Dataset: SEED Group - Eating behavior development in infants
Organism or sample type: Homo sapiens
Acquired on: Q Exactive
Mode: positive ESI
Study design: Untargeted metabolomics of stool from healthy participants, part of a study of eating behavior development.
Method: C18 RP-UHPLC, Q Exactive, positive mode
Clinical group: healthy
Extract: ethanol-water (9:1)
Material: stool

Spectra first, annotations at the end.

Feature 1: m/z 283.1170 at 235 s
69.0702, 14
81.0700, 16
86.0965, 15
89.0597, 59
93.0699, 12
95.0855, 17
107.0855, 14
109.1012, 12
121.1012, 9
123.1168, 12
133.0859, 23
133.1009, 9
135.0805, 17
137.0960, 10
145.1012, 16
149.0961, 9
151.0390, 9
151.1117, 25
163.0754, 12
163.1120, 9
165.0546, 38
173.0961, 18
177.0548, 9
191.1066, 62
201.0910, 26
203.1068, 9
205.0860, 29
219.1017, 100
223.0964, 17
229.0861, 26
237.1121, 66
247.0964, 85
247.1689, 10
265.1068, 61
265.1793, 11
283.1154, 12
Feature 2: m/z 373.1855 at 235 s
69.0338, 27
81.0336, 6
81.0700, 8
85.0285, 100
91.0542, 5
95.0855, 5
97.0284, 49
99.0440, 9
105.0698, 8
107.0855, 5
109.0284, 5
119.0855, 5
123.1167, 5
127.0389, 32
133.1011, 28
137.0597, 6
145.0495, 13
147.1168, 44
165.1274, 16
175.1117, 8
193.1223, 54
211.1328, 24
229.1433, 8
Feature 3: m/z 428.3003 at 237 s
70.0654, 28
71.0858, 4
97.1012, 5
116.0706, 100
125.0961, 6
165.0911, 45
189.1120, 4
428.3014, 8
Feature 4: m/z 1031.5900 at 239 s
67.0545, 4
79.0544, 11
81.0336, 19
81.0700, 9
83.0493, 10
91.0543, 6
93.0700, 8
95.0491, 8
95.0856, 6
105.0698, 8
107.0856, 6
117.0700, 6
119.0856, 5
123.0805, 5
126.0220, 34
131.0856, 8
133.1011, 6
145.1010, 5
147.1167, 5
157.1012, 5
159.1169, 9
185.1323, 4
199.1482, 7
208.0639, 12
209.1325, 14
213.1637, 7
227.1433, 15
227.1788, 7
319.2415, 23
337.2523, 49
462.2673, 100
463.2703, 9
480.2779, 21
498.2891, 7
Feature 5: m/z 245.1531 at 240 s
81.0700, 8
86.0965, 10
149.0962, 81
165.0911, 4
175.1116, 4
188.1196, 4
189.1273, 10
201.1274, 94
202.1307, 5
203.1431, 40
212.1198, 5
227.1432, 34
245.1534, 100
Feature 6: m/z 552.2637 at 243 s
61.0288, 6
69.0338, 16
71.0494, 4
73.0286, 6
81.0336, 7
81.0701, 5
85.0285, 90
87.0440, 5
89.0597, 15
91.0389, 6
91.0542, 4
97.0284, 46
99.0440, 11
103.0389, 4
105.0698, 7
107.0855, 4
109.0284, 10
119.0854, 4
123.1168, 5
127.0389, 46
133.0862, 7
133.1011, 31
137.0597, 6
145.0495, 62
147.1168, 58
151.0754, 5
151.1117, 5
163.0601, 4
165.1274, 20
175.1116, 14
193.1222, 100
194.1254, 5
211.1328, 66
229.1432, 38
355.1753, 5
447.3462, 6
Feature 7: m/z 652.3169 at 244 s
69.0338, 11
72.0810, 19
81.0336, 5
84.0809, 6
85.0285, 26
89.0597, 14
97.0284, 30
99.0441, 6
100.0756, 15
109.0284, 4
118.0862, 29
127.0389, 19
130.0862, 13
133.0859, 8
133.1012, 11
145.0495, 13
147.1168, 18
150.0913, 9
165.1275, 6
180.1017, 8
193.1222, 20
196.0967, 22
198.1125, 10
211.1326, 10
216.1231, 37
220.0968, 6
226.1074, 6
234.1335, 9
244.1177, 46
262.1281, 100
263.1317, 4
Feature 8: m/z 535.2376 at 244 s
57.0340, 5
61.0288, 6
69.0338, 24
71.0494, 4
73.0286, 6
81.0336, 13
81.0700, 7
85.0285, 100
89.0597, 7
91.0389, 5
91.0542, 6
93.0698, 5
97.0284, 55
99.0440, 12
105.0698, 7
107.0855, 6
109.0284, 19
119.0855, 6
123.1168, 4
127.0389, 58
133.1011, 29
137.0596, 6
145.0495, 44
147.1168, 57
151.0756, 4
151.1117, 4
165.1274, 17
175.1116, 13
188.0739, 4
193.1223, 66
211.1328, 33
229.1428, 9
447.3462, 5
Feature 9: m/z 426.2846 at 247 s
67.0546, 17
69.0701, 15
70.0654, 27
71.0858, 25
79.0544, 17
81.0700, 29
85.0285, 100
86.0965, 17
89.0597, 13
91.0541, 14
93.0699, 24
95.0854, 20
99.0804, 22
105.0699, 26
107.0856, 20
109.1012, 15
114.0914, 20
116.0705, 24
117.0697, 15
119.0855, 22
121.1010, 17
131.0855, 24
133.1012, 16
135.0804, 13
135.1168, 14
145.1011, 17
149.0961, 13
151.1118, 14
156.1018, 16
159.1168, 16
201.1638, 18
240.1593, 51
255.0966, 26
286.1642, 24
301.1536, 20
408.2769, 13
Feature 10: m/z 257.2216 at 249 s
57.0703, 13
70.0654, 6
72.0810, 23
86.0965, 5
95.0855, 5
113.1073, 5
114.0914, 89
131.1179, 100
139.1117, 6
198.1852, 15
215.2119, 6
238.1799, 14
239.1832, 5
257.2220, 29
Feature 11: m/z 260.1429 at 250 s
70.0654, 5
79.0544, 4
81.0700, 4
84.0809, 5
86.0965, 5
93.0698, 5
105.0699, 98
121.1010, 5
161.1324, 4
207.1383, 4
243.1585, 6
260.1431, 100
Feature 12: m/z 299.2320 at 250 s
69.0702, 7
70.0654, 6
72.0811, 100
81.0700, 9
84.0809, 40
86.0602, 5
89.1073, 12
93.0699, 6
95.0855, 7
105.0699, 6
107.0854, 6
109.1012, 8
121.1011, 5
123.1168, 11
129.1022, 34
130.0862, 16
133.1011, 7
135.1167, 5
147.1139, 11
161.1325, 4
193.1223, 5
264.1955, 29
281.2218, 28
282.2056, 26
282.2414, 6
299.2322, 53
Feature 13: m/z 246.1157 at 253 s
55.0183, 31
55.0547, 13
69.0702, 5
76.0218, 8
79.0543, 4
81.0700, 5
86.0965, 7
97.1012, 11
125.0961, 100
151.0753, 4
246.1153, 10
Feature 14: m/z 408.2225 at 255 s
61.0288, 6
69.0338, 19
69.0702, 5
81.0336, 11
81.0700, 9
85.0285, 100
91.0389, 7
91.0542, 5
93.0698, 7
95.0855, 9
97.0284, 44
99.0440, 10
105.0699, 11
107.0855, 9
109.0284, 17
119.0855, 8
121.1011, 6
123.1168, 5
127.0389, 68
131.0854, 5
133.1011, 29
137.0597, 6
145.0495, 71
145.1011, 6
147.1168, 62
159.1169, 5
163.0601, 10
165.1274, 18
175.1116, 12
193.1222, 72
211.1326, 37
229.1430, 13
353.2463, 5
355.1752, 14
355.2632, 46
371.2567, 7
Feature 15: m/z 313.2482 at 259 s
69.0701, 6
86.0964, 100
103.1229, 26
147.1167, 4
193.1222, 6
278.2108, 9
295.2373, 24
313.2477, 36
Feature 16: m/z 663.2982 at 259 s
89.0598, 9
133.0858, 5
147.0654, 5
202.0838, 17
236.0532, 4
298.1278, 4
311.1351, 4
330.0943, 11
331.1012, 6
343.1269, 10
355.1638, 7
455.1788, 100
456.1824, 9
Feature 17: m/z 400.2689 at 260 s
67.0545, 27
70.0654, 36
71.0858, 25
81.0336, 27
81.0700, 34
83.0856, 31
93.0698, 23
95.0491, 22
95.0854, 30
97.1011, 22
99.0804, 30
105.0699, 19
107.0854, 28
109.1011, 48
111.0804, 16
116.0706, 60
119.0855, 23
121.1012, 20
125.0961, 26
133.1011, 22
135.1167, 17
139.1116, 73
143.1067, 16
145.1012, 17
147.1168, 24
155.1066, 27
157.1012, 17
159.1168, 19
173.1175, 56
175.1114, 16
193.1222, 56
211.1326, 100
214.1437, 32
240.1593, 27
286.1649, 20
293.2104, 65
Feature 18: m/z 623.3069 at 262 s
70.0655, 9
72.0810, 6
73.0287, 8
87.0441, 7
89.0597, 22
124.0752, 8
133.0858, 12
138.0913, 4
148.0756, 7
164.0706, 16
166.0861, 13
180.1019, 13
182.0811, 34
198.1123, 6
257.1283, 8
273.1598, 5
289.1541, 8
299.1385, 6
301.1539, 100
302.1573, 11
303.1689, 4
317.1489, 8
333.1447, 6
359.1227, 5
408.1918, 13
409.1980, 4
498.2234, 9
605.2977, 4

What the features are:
1 (283.1170): Level 4: C14H18O6 | [M+H]+.
Peaks: m/z 69.0702 C5H9+; m/z 81.0700 C6H9+; m/z 89.0597 C4H9O2+; m/z 93.0699 C7H9+; m/z 95.0855 C7H11+; m/z 107.0855 C8H11+; m/z 109.1012 C8H13+; m/z 123.1168 C9H15+; m/z 133.0859 C6H13O3+; m/z 133.1009 C10H13+; m/z 135.0805 C9H11O+; m/z 137.0960 C9H13O+; m/z 145.1012 C11H13+; m/z 149.0961 C10H13O+; m/z 151.0390 C8H7O3+; m/z 151.1117 C10H15O+; m/z 163.0754 C10H11O2+; m/z 163.1120 C11H15O+; m/z 165.0546 C9H9O3+; m/z 173.0961 C12H13O+; m/z 177.0548 C10H9O3+; m/z 191.1066 C12H15O2+ (C2H4O4 lost); m/z 201.0910 C13H13O2+ (CH6O4 lost); m/z 203.1068 C13H15O2+ (CH4O4 lost); m/z 205.0860 C12H13O3+ (C2H6O3 lost); m/z 219.1017 C13H15O3+ (CH2O2 + H2O lost); m/z 223.0964 C12H15O4+ (C2H4O2 lost); m/z 229.0861 C14H13O3+ (3 H2O lost); m/z 237.1121 C13H17O4+ (CH2O2 lost); m/z 247.0964 C14H15O4+ (2 H2O lost); m/z 265.1068 C14H17O5+ (H2O lost); m/z 283.1154 C14H19O6+ precursor
2 (373.1855): Composition C18H29O8+; not identified further.
Peaks: m/z 69.0338 C4H5O+; m/z 81.0336 C5H5O+; m/z 81.0700 C6H9+; m/z 85.0285 C4H5O2+; m/z 91.0542 C7H7+; m/z 95.0855 C7H11+; m/z 97.0284 C5H5O2+; m/z 99.0440 C5H7O2+; m/z 105.0698 C8H9+; m/z 107.0855 C8H11+; m/z 109.0284 C6H5O2+; m/z 119.0855 C9H11+; m/z 123.1167 C9H15+; m/z 127.0389 C6H7O3+; m/z 133.1011 C10H13+; m/z 137.0597 C8H9O2+; m/z 145.0495 C6H9O4+; m/z 147.1168 C11H15+; m/z 165.1274 C11H17O+; m/z 175.1117 C12H15O+; m/z 193.1223 C12H17O2+; m/z 211.1328 C12H19O3+; m/z 229.1433 C12H21O4+
3 (428.3003): Composition C23H42NO6+; not identified further. Class: Carboxylic acids and derivatives.
Peaks: m/z 70.0654 C4H8N+; m/z 71.0858 C5H11+; m/z 97.1012 C7H13+; m/z 116.0706 C5H10NO2+; m/z 125.0961 C8H13O+; m/z 165.0911 C10H13O2+; m/z 189.1120 C9H17O4+; m/z 428.3014 C23H42NO6+ precursor
4 (1031.5900): Composition C52H91N2O14S2+; not identified further. Class: Steroids and steroid derivatives.
Possible structures for C26H45NO7S [2M+H]+ (probability): Taurocholic acid, CC(CCC(=O)NCCS(=O)(=O)O)C1CCC2C3C(O)CC4CC(O)CCC4(C)C3CC(O)C12C, p=30%; other, p=70%
Peaks: m/z 67.0545 C5H7+; m/z 79.0544 C6H7+; m/z 81.0336 C5H5O+; m/z 81.0700 C6H9+; m/z 83.0493 C5H7O+; m/z 91.0543 C7H7+; m/z 93.0700 C7H9+; m/z 95.0491 C6H7O+; m/z 95.0856 C7H11+; m/z 105.0698 C8H9+; m/z 107.0856 C8H11+; m/z 117.0700 C9H9+; m/z 119.0856 C9H11+; m/z 123.0805 C8H11O+; m/z 126.0220 C2H8NO3S+; m/z 131.0856 C10H11+; m/z 133.1011 C10H13+; m/z 145.1010 C11H13+; m/z 147.1167 C11H15+; m/z 157.1012 C12H13+; m/z 159.1169 C12H15+; m/z 185.1323 C14H17+; m/z 199.1482 C15H19+; m/z 208.0639 C7H14NO4S+; m/z 213.1637 C16H21+; m/z 227.1433 C16H19O+; m/z 227.1788 C17H23+; m/z 462.2673 C26H40NO4S+
5 (245.1531): Level 4: C16H21O2+.
Peaks: m/z 81.0700 C6H9+; m/z 149.0962 C10H13O+ (C6H8O lost); m/z 165.0911 C10H13O2+ (C6H8 lost); m/z 175.1116 C12H15O+ (C4H6O lost); m/z 189.1273 C13H17O+ (C3H4O lost); m/z 201.1274 C14H17O+ (C2H4O lost); m/z 203.1431 C14H19O+ (C2H2O lost); m/z 227.1432 C16H19O+ (H2O lost); m/z 245.1534 C16H21O2+ precursor
6 (552.2637): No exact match. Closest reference: jasminoside R, CC1=C(C(=O)OC2OC(COC3OC(CO)C(O)C(O)C3O)C(O)C(O)C2O)C(C)(C)CC=C1 ([M+NH4]+ 508.2389), shifted by +44.0262 (+C2H4O). That gives C24H38O13 ([M+NH4]+). The link is tentative.
Peaks: m/z 61.0288 C2H5O2+; m/z 69.0338 C4H5O+; m/z 71.0494 C4H7O+; m/z 73.0286 C3H5O2+; m/z 81.0336 C5H5O+; m/z 81.0701 C6H9+; m/z 85.0285 C4H5O2+; m/z 87.0440 C4H7O2+; m/z 91.0389 C3H7O3+; m/z 91.0542 C7H7+; m/z 97.0284 C5H5O2+; m/z 99.0440 C5H7O2+; m/z 105.0698 C8H9+; m/z 107.0855 C8H11+; m/z 109.0284 C6H5O2+; m/z 119.0854 C9H11+; m/z 123.1168 C9H15+; m/z 127.0389 C6H7O3+; m/z 145.0495 C6H9O4+; m/z 151.0754 C9H11O2+; m/z 151.1117 C10H15O+; m/z 163.0601 C6H11O5+; m/z 165.1274 C11H17O+; m/z 193.1222 C12H17O2+; m/z 211.1328 C12H19O3+; m/z 355.1753 C18H27O7+
7 (652.3169): Composition C29H50NO15+; not identified further.
Peaks: m/z 69.0338 C4H5O+; m/z 72.0810 C4H10N+; m/z 81.0336 C5H5O+; m/z 84.0809 C5H10N+; m/z 85.0285 C4H5O2+; m/z 89.0597 C4H9O2+; m/z 97.0284 C5H5O2+; m/z 99.0441 C5H7O2+; m/z 100.0756 C5H10NO+; m/z 109.0284 C6H5O2+; m/z 118.0862 C5H12NO2+; m/z 127.0389 C6H7O3+; m/z 130.0862 C6H12NO2+; m/z 133.0859 C6H13O3+; m/z 133.1012 C10H13+; m/z 145.0495 C6H9O4+; m/z 147.1168 C11H15+; m/z 150.0913 C9H12NO+; m/z 165.1275 C11H17O+; m/z 180.1017 C10H14NO2+; m/z 193.1222 C12H17O2+; m/z 196.0967 C10H14NO3+; m/z 198.1125 C10H16NO3+; m/z 211.1326 C12H19O3+; m/z 216.1231 C10H18NO4+; m/z 220.0968 C12H14NO3+; m/z 226.1074 C11H16NO4+; m/z 234.1335 C10H20NO5+; m/z 244.1177 C11H18NO5+; m/z 262.1281 C11H20NO6+
8 (535.2376): Composition C24H39O13+; not identified further.
Peaks: m/z 57.0340 C3H5O+; m/z 61.0288 C2H5O2+; m/z 69.0338 C4H5O+; m/z 71.0494 C4H7O+; m/z 73.0286 C3H5O2+; m/z 81.0336 C5H5O+; m/z 81.0700 C6H9+; m/z 85.0285 C4H5O2+; m/z 89.0597 C4H9O2+; m/z 91.0389 C3H7O3+; m/z 91.0542 C7H7+; m/z 93.0698 C7H9+; m/z 97.0284 C5H5O2+; m/z 99.0440 C5H7O2+; m/z 105.0698 C8H9+; m/z 107.0855 C8H11+; m/z 109.0284 C6H5O2+; m/z 119.0855 C9H11+; m/z 123.1168 C9H15+; m/z 127.0389 C6H7O3+; m/z 133.1011 C10H13+; m/z 137.0596 C8H9O2+; m/z 145.0495 C6H9O4+; m/z 147.1168 C11H15+; m/z 151.0756 C9H11O2+; m/z 151.1117 C10H15O+; m/z 165.1274 C11H17O+; m/z 175.1116 C12H15O+; m/z 193.1223 C12H17O2+; m/z 211.1328 C12H19O3+; m/z 229.1428 C12H21O4+
9 (426.2846): [M+H]+ of CAR 16:3;O2, C23H39NO6 (rule-based lipid annotation). Only the carbons, unsaturation and extra oxygens of the chain are known.
Peaks: m/z 67.0546 C5H7+; m/z 69.0701 C5H9+; m/z 70.0654 C4H8N+; m/z 71.0858 C5H11+; m/z 79.0544 C6H7+; m/z 81.0700 C6H9+; m/z 85.0285 C4H5O2+; m/z 86.0965 C5H12N+; m/z 91.0541 C7H7+; m/z 93.0699 C7H9+; m/z 95.0854 C7H11+; m/z 99.0804 C6H11O+; m/z 105.0699 C8H9+; m/z 107.0856 C8H11+; m/z 109.1012 C8H13+; m/z 114.0914 C6H12NO+; m/z 116.0705 C5H10NO2+; m/z 117.0697 C9H9+; m/z 119.0855 C9H11+; m/z 131.0855 C10H11+; m/z 133.1012 C10H13+; m/z 135.0804 C9H11O+; m/z 135.1168 C10H15+; m/z 145.1011 C11H13+; m/z 149.0961 C10H13O+; m/z 151.1118 C10H15O+; m/z 156.1018 C8H14NO2+; m/z 159.1168 C12H15+; m/z 201.1638 C15H21+; m/z 240.1593 C13H22NO3+; m/z 286.1642 C14H24NO5+
10 (257.2216): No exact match. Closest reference: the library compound, CCCCCC(CC)NCCCCNC(C)=O ([M+H]+ 243.2431), shifted by +13.9793 (+O -H2). That gives C14H28N2O2 ([M+H]+). The link is tentative.
Peaks: m/z 57.0703 C4H9+; m/z 72.0810 C4H10N+; m/z 114.0914 C6H12NO+; m/z 131.1179 C6H15N2O+; m/z 198.1852 C12H24NO+ (C2H5NO lost); m/z 257.2220 C14H29N2O2+ precursor
11 (260.1429): Ion C19H18N+, likely [M]+ of C19H18N; structure open.
Possible structures for C19H18N [M]+ (probability): 1-[(2-methylphenyl)methyl]-3-phenylpyridin-1-ium, Cc1ccccc1C[n+]1cccc(-c2ccccc2)c1, p=20%; 1-[(2-methylphenyl)methyl]-4-phenylpyridin-1-ium, Cc1ccccc1C[n+]1ccc(-c2ccccc2)cc1, p=7%; other, p=73%
Peaks: m/z 70.0654 C4H8N+; m/z 79.0544 C6H7+; m/z 81.0700 C6H9+; m/z 84.0809 C5H10N+; m/z 93.0698 C7H9+; m/z 105.0699 C8H9+; m/z 260.1431 C19H18N+ precursor
12 (299.2320): Ion C16H31N2O3+, likely [M+H]+ of C16H30N2O3; structure open.
Peaks: m/z 69.0702 C5H9+; m/z 70.0654 C4H8N+; m/z 72.0811 C4H10N+; m/z 81.0700 C6H9+; m/z 84.0809 C5H10N+; m/z 86.0602 C4H8NO+; m/z 89.1073 C4H13N2+; m/z 93.0699 C7H9+; m/z 95.0855 C7H11+; m/z 105.0699 C8H9+; m/z 107.0854 C8H11+; m/z 109.1012 C8H13+; m/z 123.1168 C9H15+; m/z 129.1022 C6H13N2O+; m/z 130.0862 C6H12NO2+; m/z 133.1011 C10H13+; m/z 135.1167 C10H15+; m/z 161.1325 C12H17+; m/z 264.1955 C16H26NO2+ (H2O + NH3 lost); m/z 281.2218 C16H29N2O2+ (H2O lost); m/z 282.2056 C16H28NO3+ (NH3 lost); m/z 299.2322 C16H31N2O3+ precursor
13 (246.1157): Composition C11H20NO3S+; not identified further. Class: Carboxylic acids and derivatives.
Peaks: m/z 55.0183 C3H3O+; m/z 55.0547 C4H7+; m/z 69.0702 C5H9+; m/z 76.0218 C2H6NS+; m/z 79.0543 C6H7+; m/z 81.0700 C6H9+; m/z 86.0965 C5H12N+; m/z 97.1012 C7H13+; m/z 125.0961 C8H13O+; m/z 151.0753 C9H11O2+ (C2H9NOS lost); m/z 246.1153 C11H20NO3S+ precursor
14 (408.2225): Ion C18H34NO9+, likely [M+NH4]+ of C18H30O9; structure open.
Peaks: m/z 61.0288 C2H5O2+; m/z 69.0338 C4H5O+; m/z 69.0702 C5H9+; m/z 81.0336 C5H5O+; m/z 81.0700 C6H9+; m/z 85.0285 C4H5O2+; m/z 91.0389 C3H7O3+; m/z 91.0542 C7H7+; m/z 93.0698 C7H9+; m/z 95.0855 C7H11+; m/z 97.0284 C5H5O2+; m/z 99.0440 C5H7O2+; m/z 105.0699 C8H9+; m/z 107.0855 C8H11+; m/z 109.0284 C6H5O2+; m/z 119.0855 C9H11+; m/z 123.1168 C9H15+; m/z 127.0389 C6H7O3+; m/z 131.0854 C10H11+; m/z 133.1011 C10H13+; m/z 137.0597 C8H9O2+; m/z 145.0495 C6H9O4+; m/z 145.1011 C11H13+; m/z 147.1168 C11H15+; m/z 159.1169 C12H15+; m/z 163.0601 C6H11O5+; m/z 165.1274 C11H17O+; m/z 175.1116 C12H15O+; m/z 193.1222 C12H17O2+; m/z 211.1326 C12H19O3+; m/z 229.1430 C12H21O4+; m/z 355.1752 C18H27O7+ (2 H2O + NH3 lost)
15 (313.2482): Composition C17H33N2O3+; not identified further.
Peaks: m/z 69.0701 C5H9+; m/z 86.0964 C5H12N+; m/z 103.1229 C5H15N2+; m/z 147.1167 C11H15+; m/z 278.2108 C17H28NO2+ (H2O + NH3 lost); m/z 295.2373 C17H31N2O2+ (H2O lost); m/z 313.2477 C17H33N2O3+ precursor
16 (663.2982): Unknown.
17 (400.2689): Composition C21H38NO6+; not identified further.
Peaks: m/z 67.0545 C5H7+; m/z 70.0654 C4H8N+; m/z 71.0858 C5H11+; m/z 81.0336 C5H5O+; m/z 81.0700 C6H9+; m/z 83.0856 C6H11+; m/z 93.0698 C7H9+; m/z 95.0491 C6H7O+; m/z 95.0854 C7H11+; m/z 97.1011 C7H13+; m/z 99.0804 C6H11O+; m/z 105.0699 C8H9+; m/z 107.0854 C8H11+; m/z 109.1011 C8H13+; m/z 111.0804 C7H11O+; m/z 116.0706 C5H10NO2+; m/z 119.0855 C9H11+; m/z 125.0961 C8H13O+; m/z 133.1011 C10H13+; m/z 135.1167 C10H15+; m/z 139.1116 C9H15O+; m/z 143.1067 C8H15O2+; m/z 145.1012 C11H13+; m/z 147.1168 C11H15+; m/z 155.1066 C9H15O2+; m/z 157.1012 C12H13+; m/z 159.1168 C12H15+; m/z 173.1175 C9H17O3+; m/z 175.1114 C12H15O+; m/z 193.1222 C12H17O2+; m/z 211.1326 C12H19O3+; m/z 214.1437 C11H20NO3+; m/z 240.1593 C13H22NO3+; m/z 286.1649 C14H24NO5+; m/z 293.2104 C18H29O3+
18 (623.3069): Ion C33H43N4O8+, likely [M+H]+ of C33H42N4O8; structure open. Class: Tetrapyrroles and derivatives.
Peaks: m/z 70.0655 C4H8N+; m/z 72.0810 C4H10N+; m/z 73.0287 C3H5O2+; m/z 87.0441 C4H7O2+; m/z 124.0752 C7H10NO+; m/z 138.0913 C8H12NO+; m/z 148.0756 C9H10NO+; m/z 164.0706 C9H10NO2+; m/z 166.0861 C9H12NO2+; m/z 180.1019 C10H14NO2+; m/z 182.0811 C9H12NO3+; m/z 198.1123 C10H16NO3+; m/z 257.1283 C15H17N2O2+; m/z 273.1598 C16H21N2O2+; m/z 289.1541 C16H21N2O3+; m/z 299.1385 C17H19N2O3+; m/z 301.1539 C17H21N2O3+; m/z 303.1689 C17H23N2O3+; m/z 317.1489 C17H21N2O4+; m/z 333.1447 C17H21N2O5+; m/z 359.1227 C18H19N2O6+; m/z 408.1918 C23H26N3O4+; m/z 498.2234 C26H32N3O7+; m/z 605.2977 C33H41N4O7+ (H2O lost)
